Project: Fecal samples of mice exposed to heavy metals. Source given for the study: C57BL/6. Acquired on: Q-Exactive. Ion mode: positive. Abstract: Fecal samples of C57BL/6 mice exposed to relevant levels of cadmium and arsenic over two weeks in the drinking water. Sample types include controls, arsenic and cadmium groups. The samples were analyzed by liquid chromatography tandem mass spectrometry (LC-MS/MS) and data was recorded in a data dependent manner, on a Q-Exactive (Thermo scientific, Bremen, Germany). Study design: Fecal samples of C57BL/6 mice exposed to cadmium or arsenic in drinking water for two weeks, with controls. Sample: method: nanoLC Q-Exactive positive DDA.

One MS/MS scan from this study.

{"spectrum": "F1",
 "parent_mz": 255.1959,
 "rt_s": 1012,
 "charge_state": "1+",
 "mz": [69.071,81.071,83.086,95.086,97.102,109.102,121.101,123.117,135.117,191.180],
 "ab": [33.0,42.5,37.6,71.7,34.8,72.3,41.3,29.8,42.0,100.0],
 "ion": ["C5H9+","C6H9+","C6H11+","C7H11+","C7H13+","C8H13+","C9H13+","C9H15+","C10H15+","C14H23+ (loss of CH2O2 + H2O)"]}
Assignment: Composition C15H27O3+; not identified further. (p = 1.00)
